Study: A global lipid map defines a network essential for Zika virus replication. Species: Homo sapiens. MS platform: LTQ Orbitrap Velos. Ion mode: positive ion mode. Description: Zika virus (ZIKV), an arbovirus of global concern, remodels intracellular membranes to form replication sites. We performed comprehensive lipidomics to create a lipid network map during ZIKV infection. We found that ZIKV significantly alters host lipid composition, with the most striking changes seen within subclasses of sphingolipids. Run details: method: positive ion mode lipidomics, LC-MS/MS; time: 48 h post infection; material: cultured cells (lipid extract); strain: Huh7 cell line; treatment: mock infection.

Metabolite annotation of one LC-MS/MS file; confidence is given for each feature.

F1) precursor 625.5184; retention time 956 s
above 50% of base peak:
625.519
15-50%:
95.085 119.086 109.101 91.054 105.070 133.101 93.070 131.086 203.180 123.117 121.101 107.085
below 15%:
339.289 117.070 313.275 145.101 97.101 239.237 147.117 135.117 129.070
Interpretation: C41H69O4+; most likely C41H70O5 as [M+H-H2O]+. No structure assigned. Class: Glycerolipids. Confidence 0.97.
Annotated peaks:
- 91.054: C7H7+
- 93.070: C7H9+
- 95.085: C7H11+
- 97.101: C7H13+
- 105.070: C8H9+
- 107.085: C8H11+
- 109.101: C8H13+
- 117.070: C9H9+
- 119.086: C9H11+
- 121.101: C9H13+
- 123.117: C9H15+
- 129.070: C10H9+
- 131.086: C10H11+
- 133.101: C10H13+
- 135.117: C10H15+
- 145.101: C11H13+
- 147.117: C11H15+
- 203.180: C15H23+
- 239.237: C16H31O+
- 313.275: C19H37O3+
- 339.289: C21H39O3+
- 625.519: precursor

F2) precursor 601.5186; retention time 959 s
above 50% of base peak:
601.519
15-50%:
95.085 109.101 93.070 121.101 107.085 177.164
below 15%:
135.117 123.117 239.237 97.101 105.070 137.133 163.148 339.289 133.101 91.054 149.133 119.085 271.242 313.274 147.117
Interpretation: C39H69O4+; most likely C39H70O5 as [M+H-H2O]+. No structure assigned. Confidence 0.96.
Annotated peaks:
- 91.054: C7H7+
- 93.070: C7H9+
- 95.085: C7H11+
- 97.101: C7H13+
- 105.070: C8H9+
- 107.085: C8H11+
- 109.101: C8H13+
- 119.085: C9H11+
- 121.101: C9H13+
- 123.117: C9H15+
- 133.101: C10H13+
- 135.117: C10H15+
- 137.133: C10H17+
- 147.117: C11H15+
- 149.133: C11H17+
- 163.148: C12H19+
- 177.164: C13H21+
- 239.237: C16H31O+
- 271.242: C20H31+
- 313.274: C19H37O3+
- 339.289: C21H39O3+
- 601.519: precursor

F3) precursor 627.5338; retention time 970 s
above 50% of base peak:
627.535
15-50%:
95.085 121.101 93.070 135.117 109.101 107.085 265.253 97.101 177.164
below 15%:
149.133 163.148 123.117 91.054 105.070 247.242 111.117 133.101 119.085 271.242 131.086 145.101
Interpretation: C41H71O4+; most likely C41H72O5 as [M+H-H2O]+. No structure assigned. Class: Glycerolipids. Confidence 0.99.
Annotated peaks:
- 91.054: C7H7+
- 93.070: C7H9+
- 95.085: C7H11+
- 97.101: C7H13+
- 105.070: C8H9+
- 107.085: C8H11+
- 109.101: C8H13+
- 111.117: C8H15+
- 119.085: C9H11+
- 121.101: C9H13+
- 123.117: C9H15+
- 131.086: C10H11+
- 133.101: C10H13+
- 135.117: C10H15+
- 145.101: C11H13+
- 149.133: C11H17+
- 163.148: C12H19+
- 177.164: C13H21+
- 247.242: C18H31+
- 265.253: C18H33O+
- 271.242: C20H31+
- 627.535: precursor

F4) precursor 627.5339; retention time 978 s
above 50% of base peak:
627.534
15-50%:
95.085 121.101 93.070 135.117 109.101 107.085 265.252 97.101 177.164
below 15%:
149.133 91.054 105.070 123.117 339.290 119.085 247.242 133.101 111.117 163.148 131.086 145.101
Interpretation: C41H71O4+; most likely C41H72O5 as [M+H-H2O]+. No structure assigned. Class: Glycerolipids. Confidence 0.99.
Annotated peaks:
- 91.054: C7H7+
- 93.070: C7H9+
- 95.085: C7H11+
- 97.101: C7H13+
- 105.070: C8H9+
- 107.085: C8H11+
- 109.101: C8H13+
- 111.117: C8H15+
- 119.085: C9H11+
- 121.101: C9H13+
- 123.117: C9H15+
- 131.086: C10H11+
- 133.101: C10H13+
- 135.117: C10H15+
- 145.101: C11H13+
- 149.133: C11H17+
- 163.148: C12H19+
- 177.164: C13H21+
- 247.242: C18H31+
- 265.252: C18H33O+
- 339.290: C21H39O3+
- 627.534: precursor

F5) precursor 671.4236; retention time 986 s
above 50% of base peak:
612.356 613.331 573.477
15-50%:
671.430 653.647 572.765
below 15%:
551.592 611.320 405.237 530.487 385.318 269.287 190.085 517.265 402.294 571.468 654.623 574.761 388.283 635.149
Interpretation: Unknown.

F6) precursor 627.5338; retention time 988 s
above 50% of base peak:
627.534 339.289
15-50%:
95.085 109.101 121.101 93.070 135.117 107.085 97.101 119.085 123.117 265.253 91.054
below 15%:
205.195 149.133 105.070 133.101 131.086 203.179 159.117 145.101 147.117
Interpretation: C41H71O4+; most likely C41H72O5 as [M+H-H2O]+. No structure assigned. Class: Glycerolipids. Confidence 0.96.
Annotated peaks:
- 91.054: C7H7+
- 93.070: C7H9+
- 95.085: C7H11+
- 97.101: C7H13+
- 105.070: C8H9+
- 107.085: C8H11+
- 109.101: C8H13+
- 119.085: C9H11+
- 121.101: C9H13+
- 123.117: C9H15+
- 131.086: C10H11+
- 133.101: C10H13+
- 135.117: C10H15+
- 145.101: C11H13+
- 147.117: C11H15+
- 149.133: C11H17+
- 159.117: C12H15+
- 203.179: C15H23+
- 205.195: C15H25+
- 265.253: C18H33O+
- 339.289: C21H39O3+
- 627.534: precursor

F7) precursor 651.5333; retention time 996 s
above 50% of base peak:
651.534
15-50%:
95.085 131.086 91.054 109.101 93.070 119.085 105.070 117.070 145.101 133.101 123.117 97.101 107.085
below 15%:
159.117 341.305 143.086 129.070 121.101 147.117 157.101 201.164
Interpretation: C43H71O4+; most likely C43H72O5 as [M+H-H2O]+. No structure assigned. Class: Glycerolipids. Confidence 0.95.
Annotated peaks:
- 91.054: C7H7+
- 93.070: C7H9+
- 95.085: C7H11+
- 97.101: C7H13+
- 105.070: C8H9+
- 107.085: C8H11+
- 109.101: C8H13+
- 117.070: C9H9+
- 119.085: C9H11+
- 121.101: C9H13+
- 123.117: C9H15+
- 129.070: C10H9+
- 131.086: C10H11+
- 133.101: C10H13+
- 143.086: C11H11+
- 145.101: C11H13+
- 147.117: C11H15+
- 157.101: C12H13+
- 159.117: C12H15+
- 201.164: C15H21+
- 341.305: C21H41O3+
- 651.534: precursor

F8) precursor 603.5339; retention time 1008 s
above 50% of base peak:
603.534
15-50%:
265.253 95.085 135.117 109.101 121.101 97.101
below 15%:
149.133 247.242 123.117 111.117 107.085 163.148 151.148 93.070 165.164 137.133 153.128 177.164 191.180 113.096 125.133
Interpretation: C39H71O4+; most likely C39H72O5 as [M+H-H2O]+. No structure assigned. Class: Glycerolipids. Confidence 0.96.
Annotated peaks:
- 93.070: C7H9+
- 95.085: C7H11+
- 97.101: C7H13+
- 107.085: C8H11+
- 109.101: C8H13+
- 111.117: C8H15+
- 113.096: C7H13O+
- 121.101: C9H13+
- 123.117: C9H15+
- 125.133: C9H17+
- 135.117: C10H15+
- 137.133: C10H17+
- 149.133: C11H17+
- 151.148: C11H19+
- 153.128: C10H17O+
- 163.148: C12H19+
- 165.164: C12H21+
- 177.164: C13H21+
- 191.180: C14H23+
- 247.242: C18H31+
- 265.253: C18H33O+
- 603.534: precursor

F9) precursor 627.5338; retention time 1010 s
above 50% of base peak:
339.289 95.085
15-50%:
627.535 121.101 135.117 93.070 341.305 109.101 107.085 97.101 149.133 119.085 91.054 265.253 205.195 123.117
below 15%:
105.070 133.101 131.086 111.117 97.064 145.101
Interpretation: C41H71O4+; most likely C41H72O5 as [M+H-H2O]+. No structure assigned. Confidence 0.94.
Annotated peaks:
- 91.054: C7H7+
- 93.070: C7H9+
- 95.085: C7H11+
- 97.064: C6H9O+
- 97.101: C7H13+
- 105.070: C8H9+
- 107.085: C8H11+
- 109.101: C8H13+
- 111.117: C8H15+
- 119.085: C9H11+
- 121.101: C9H13+
- 123.117: C9H15+
- 131.086: C10H11+
- 133.101: C10H13+
- 135.117: C10H15+
- 145.101: C11H13+
- 149.133: C11H17+
- 205.195: C15H25+
- 265.253: C18H33O+
- 339.289: C21H39O3+
- 341.305: C21H41O3+
- 627.535: precursor

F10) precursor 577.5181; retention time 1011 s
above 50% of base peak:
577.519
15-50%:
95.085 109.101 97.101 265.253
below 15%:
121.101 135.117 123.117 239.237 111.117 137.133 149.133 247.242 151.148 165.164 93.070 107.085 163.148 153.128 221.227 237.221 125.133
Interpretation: The ion is C37H69O4+. Class: Glycerolipids. Confidence 1.00.
Annotated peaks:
- 93.070: C7H9+
- 95.085: C7H11+
- 97.101: C7H13+
- 107.085: C8H11+
- 109.101: C8H13+
- 111.117: C8H15+
- 121.101: C9H13+
- 123.117: C9H15+
- 125.133: C9H17+
- 135.117: C10H15+
- 137.133: C10H17+
- 149.133: C11H17+
- 151.148: C11H19+
- 153.128: C10H17O+
- 163.148: C12H19+
- 165.164: C12H21+
- 221.227: C16H29+
- 237.221: C16H29O+
- 239.237: C16H31O+
- 247.242: C18H31+
- 265.253: C18H33O+
- 577.519: precursor

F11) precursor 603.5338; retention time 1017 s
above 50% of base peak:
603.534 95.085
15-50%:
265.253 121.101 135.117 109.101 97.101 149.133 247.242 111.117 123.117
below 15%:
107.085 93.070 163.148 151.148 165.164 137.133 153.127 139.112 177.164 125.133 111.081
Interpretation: C39H71O4+; most likely C39H72O5 as [M+H-H2O]+. No structure assigned. Class: Glycerolipids. Confidence 0.96.
Annotated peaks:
- 93.070: C7H9+
- 95.085: C7H11+
- 97.101: C7H13+
- 107.085: C8H11+
- 109.101: C8H13+
- 111.081: C7H11O+
- 111.117: C8H15+
- 121.101: C9H13+
- 123.117: C9H15+
- 125.133: C9H17+
- 135.117: C10H15+
- 137.133: C10H17+
- 139.112: C9H15O+
- 149.133: C11H17+
- 151.148: C11H19+
- 153.127: C10H17O+
- 163.148: C12H19+
- 165.164: C12H21+
- 177.164: C13H21+
- 247.242: C18H31+
- 265.253: C18H33O+
- 603.534: precursor

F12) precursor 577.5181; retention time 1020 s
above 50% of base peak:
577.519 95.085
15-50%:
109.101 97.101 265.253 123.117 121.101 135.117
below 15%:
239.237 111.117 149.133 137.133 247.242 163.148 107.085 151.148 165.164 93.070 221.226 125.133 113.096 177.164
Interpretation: The ion is C37H69O4+. Class: Glycerolipids. Confidence 1.00.
Annotated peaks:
- 93.070: C7H9+
- 95.085: C7H11+
- 97.101: C7H13+
- 107.085: C8H11+
- 109.101: C8H13+
- 111.117: C8H15+
- 113.096: C7H13O+
- 121.101: C9H13+
- 123.117: C9H15+
- 125.133: C9H17+
- 135.117: C10H15+
- 137.133: C10H17+
- 149.133: C11H17+
- 151.148: C11H19+
- 163.148: C12H19+
- 165.164: C12H21+
- 221.226: C16H29+
- 239.237: C16H31O+
- 247.242: C18H31+
- 265.253: C18H33O+
- 577.519: precursor

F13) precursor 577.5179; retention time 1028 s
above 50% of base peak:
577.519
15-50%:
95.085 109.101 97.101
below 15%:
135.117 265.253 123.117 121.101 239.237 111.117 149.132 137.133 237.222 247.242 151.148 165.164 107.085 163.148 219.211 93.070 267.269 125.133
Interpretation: The ion is C37H69O4+. Class: Glycerolipids. Confidence 1.00.
Annotated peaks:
- 93.070: C7H9+
- 95.085: C7H11+
- 97.101: C7H13+
- 107.085: C8H11+
- 109.101: C8H13+
- 111.117: C8H15+
- 121.101: C9H13+
- 123.117: C9H15+
- 125.133: C9H17+
- 135.117: C10H15+
- 137.133: C10H17+
- 149.132: C11H17+
- 151.148: C11H19+
- 163.148: C12H19+
- 165.164: C12H21+
- 219.211: C16H27+
- 237.222: C16H29O+
- 239.237: C16H31O+
- 247.242: C18H31+
- 265.253: C18H33O+
- 267.269: C18H35O+
- 577.519: precursor

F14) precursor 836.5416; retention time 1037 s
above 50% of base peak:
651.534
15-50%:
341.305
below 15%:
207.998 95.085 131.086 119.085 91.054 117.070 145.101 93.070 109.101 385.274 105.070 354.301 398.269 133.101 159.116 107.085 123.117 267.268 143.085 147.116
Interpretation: Lipid: PS 40:6 (C46H78NO10P, [M+H]+).
Annotated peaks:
- 91.054: C7H7+
- 93.070: C7H9+
- 95.085: C7H11+
- 105.070: C8H9+
- 109.101: C8H13+
- 117.070: C9H9+
- 119.085: C9H11+
- 131.086: C10H11+
- 133.101: C10H13+
- 145.101: C11H13+
- 159.116: C12H15+
- 341.305: C21H41O3+
- 354.301: C21H40NO3+
- 385.274: C25H37O3+
- 398.269: C25H36NO3+

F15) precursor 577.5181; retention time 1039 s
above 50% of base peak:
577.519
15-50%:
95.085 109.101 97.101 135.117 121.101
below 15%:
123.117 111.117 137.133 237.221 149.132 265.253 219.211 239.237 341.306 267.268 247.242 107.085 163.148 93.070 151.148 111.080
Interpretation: The ion is C37H69O4+. Class: Glycerolipids. Confidence 1.00.
Annotated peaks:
- 93.070: C7H9+
- 95.085: C7H11+
- 97.101: C7H13+
- 107.085: C8H11+
- 109.101: C8H13+
- 111.080: C7H11O+
- 111.117: C8H15+
- 121.101: C9H13+
- 123.117: C9H15+
- 135.117: C10H15+
- 137.133: C10H17+
- 149.132: C11H17+
- 151.148: C11H19+
- 163.148: C12H19+
- 219.211: C16H27+
- 237.221: C16H29O+
- 239.237: C16H31O+
- 247.242: C18H31+
- 265.253: C18H33O+
- 267.268: C18H35O+
- 341.306: C21H41O3+
- 577.519: precursor

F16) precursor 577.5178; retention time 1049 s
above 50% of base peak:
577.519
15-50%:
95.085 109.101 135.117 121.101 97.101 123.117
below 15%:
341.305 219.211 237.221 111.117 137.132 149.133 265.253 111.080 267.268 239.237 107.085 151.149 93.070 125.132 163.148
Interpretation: The ion is C37H69O4+. Class: Glycerolipids. Confidence 1.00.
Annotated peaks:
- 93.070: C7H9+
- 95.085: C7H11+
- 97.101: C7H13+
- 107.085: C8H11+
- 109.101: C8H13+
- 111.080: C7H11O+
- 111.117: C8H15+
- 121.101: C9H13+
- 123.117: C9H15+
- 125.132: C9H17+
- 135.117: C10H15+
- 137.132: C10H17+
- 149.133: C11H17+
- 151.149: C11H19+
- 163.148: C12H19+
- 219.211: C16H27+
- 237.221: C16H29O+
- 239.237: C16H31O+
- 265.253: C18H33O+
- 267.268: C18H35O+
- 341.305: C21H41O3+
- 577.519: precursor

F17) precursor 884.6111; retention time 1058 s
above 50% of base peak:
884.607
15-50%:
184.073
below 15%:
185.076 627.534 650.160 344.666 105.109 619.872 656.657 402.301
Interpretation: phosphatidylcholine; PC 44:9; C52H86NO8P; [M+H]+.
Annotated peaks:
- 184.073: C5H15NO4P+
- 627.534: C41H71O4+
- 884.607: precursor

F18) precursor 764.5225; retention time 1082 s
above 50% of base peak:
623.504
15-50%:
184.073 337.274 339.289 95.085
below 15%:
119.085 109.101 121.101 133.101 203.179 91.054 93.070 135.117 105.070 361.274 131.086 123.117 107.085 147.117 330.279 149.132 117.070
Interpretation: The ion is C43H75NO8P+. Class: Glycerophospholipids. Confidence 1.00.
Annotated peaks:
- 91.054: C7H7+
- 93.070: C7H9+
- 95.085: C7H11+
- 105.070: C8H9+
- 107.085: C8H11+
- 109.101: C8H13+
- 117.070: C9H9+
- 119.085: C9H11+
- 121.101: C9H13+
- 123.117: C9H15+
- 131.086: C10H11+
- 133.101: C10H13+
- 135.117: C10H15+
- 147.117: C11H15+
- 149.132: C11H17+
- 184.073: C5H15NO4P+
- 203.179: C15H23+
- 330.279: C22H36NO+
- 337.274: C21H37O3+
- 339.289: C21H39O3+
- 361.274: C23H37O3+
- 623.504: C41H67O4+ loss of C2H8NO4P

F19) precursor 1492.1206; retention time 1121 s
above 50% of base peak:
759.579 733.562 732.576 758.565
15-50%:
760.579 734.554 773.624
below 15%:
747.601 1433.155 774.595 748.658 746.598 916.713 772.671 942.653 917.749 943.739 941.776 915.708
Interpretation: Not annotated.

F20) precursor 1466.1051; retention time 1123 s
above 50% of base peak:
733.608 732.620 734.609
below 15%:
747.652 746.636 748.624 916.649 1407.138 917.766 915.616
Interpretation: No confident match or formula.

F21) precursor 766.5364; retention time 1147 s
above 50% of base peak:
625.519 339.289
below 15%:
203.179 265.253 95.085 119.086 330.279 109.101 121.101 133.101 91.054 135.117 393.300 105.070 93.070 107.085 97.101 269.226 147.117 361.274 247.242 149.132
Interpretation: PE 38:5, C43H76NO8P, [M+H]+; phosphatidylethanolamine by its class-specific fragments. Sum composition; the individual chains are not resolved.
Annotated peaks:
- 91.054: C7H7+
- 93.070: C7H9+
- 95.085: C7H11+
- 105.070: C8H9+
- 109.101: C8H13+
- 119.086: C9H11+
- 121.101: C9H13+
- 133.101: C10H13+
- 135.117: C10H15+
- 203.179: C15H23+
- 265.253: C18H33O+
- 330.279: C22H36NO+
- 339.289: C21H39O3+
- 393.300: C24H41O4+
- 625.519: C41H69O4+ loss of C2H8NO4P

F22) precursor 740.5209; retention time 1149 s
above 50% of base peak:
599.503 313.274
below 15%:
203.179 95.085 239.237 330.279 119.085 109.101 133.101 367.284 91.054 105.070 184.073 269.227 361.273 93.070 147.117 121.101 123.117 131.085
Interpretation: The ion is C41H75NO8P+. Class: Glycerophospholipids. Confidence 1.00.
Annotated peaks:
- 91.054: C7H7+
- 95.085: C7H11+
- 105.070: C8H9+
- 109.101: C8H13+
- 119.085: C9H11+
- 133.101: C10H13+
- 184.073: C5H15NO4P+
- 203.179: C15H23+
- 239.237: C16H31O+
- 269.227: C20H29+
- 313.274: C19H37O3+
- 330.279: C22H36NO+
- 367.284: C22H39O4+
- 599.503: C39H67O4+ loss of C2H8NO4P

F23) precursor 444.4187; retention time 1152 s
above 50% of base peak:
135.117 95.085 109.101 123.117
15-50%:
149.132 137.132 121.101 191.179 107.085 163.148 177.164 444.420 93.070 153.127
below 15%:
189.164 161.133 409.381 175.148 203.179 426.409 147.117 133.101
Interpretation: The ion is C30H54NO+. Confidence 1.00.
Structure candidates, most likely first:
- 2,3-Oxidosqualene, CC(C)=CCCC(C)=CCCC(C)=CCCC=C(C)CCC=C(C)CCC1OC1(C)C as [M+NH4]+: 26%
- CC(C)=CCCC(C)(O)C1CCC2(C)C1CCC1C3(C)CCC(N)C(C)(C)C3CCC12C as [M+H]+: 4%
- other: 70%
Annotated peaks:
- 93.070: C7H9+
- 95.085: C7H11+
- 107.085: C8H11+
- 109.101: C8H13+
- 121.101: C9H13+
- 123.117: C9H15+
- 133.101: C10H13+
- 135.117: C10H15+
- 137.132: C10H17+
- 147.117: C11H15+
- 149.132: C11H17+
- 153.127: C10H17O+
- 161.133: C12H17+
- 163.148: C12H19+
- 175.148: C13H19+
- 177.164: C13H21+
- 189.164: C14H21+
- 191.179: C14H23+
- 203.179: C15H23+
- 426.409: C30H52N+ loss of H2O
- 444.420: precursor

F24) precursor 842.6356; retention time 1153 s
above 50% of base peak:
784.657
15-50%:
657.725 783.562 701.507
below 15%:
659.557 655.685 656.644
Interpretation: Unknown.

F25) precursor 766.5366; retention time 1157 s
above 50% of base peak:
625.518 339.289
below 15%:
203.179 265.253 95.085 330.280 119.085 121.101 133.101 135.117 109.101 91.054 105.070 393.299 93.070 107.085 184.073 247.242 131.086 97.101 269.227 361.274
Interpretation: PE 38:5, C43H76NO8P, [M+H]+; phosphatidylethanolamine by its class-specific fragments. Sum composition; the individual chains are not resolved.
Annotated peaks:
- 91.054: C7H7+
- 93.070: C7H9+
- 95.085: C7H11+
- 105.070: C8H9+
- 107.085: C8H11+
- 109.101: C8H13+
- 119.085: C9H11+
- 121.101: C9H13+
- 133.101: C10H13+
- 135.117: C10H15+
- 203.179: C15H23+
- 265.253: C18H33O+
- 330.280: C22H36NO+
- 339.289: C21H39O3+
- 393.299: C24H41O4+
- 625.518: C41H69O4+ loss of C2H8NO4P
